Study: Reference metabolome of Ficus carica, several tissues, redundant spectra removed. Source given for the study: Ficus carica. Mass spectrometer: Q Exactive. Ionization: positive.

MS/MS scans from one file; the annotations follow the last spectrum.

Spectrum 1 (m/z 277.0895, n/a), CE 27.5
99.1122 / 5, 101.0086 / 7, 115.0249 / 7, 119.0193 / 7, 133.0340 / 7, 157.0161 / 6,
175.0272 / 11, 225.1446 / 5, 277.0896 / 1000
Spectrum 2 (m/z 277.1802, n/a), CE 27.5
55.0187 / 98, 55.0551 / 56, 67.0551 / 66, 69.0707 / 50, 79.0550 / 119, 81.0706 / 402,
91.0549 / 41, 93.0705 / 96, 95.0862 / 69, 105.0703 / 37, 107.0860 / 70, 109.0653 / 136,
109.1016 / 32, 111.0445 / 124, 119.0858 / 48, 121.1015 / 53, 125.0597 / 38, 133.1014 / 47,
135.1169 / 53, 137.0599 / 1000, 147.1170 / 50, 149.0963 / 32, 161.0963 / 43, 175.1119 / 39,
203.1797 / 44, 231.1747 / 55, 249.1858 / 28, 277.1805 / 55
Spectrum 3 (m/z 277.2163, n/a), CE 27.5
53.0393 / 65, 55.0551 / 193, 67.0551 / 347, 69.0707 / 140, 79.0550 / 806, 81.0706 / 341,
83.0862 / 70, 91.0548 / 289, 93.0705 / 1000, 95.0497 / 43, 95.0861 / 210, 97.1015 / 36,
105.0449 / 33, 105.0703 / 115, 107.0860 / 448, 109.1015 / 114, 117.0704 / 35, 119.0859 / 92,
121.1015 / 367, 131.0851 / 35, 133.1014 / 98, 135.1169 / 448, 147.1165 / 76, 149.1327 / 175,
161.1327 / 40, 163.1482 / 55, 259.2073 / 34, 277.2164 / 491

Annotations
1 (277.0895): No annotation.
2 (277.1802): The ion is C17H25O3+. (p = 1.00).
Peak assignments: 55.0187 C3H3O+; 55.0551 C4H7+; 67.0551 C5H7+; 69.0707 C5H9+; 79.0550 C6H7+; 81.0706 C6H9+; 91.0549 C7H7+; 93.0705 C7H9+; 95.0862 C7H11+; 107.0860 C8H11+; 109.0653 C7H9O+; 111.0445 C6H7O2+; 119.0858 C9H11+; 121.1015 C9H13+; 133.1014 C10H13+; 135.1169 C10H15+; 137.0599 C8H9O2+; 147.1170 C11H15+; 161.0963 C11H13O+; 203.1797 C15H23+; 231.1747 C16H23O+; 277.1805 precursor
3 (277.2163): The ion is C18H29O2+.
Peak assignments: 53.0393 C4H5+; 55.0551 C4H7+; 67.0551 C5H7+; 69.0707 C5H9+; 79.0550 C6H7+; 81.0706 C6H9+; 83.0862 C6H11+; 91.0548 C7H7+; 93.0705 C7H9+; 95.0497 C6H7O+; 95.0861 C7H11+; 105.0703 C8H9+; 107.0860 C8H11+; 109.1015 C8H13+; 119.0859 C9H11+; 121.1015 C9H13+; 133.1014 C10H13+; 135.1169 C10H15+; 147.1165 C11H15+; 149.1327 C11H17+; 161.1327 C12H17+; 163.1482 C12H19+; 277.2164 precursor
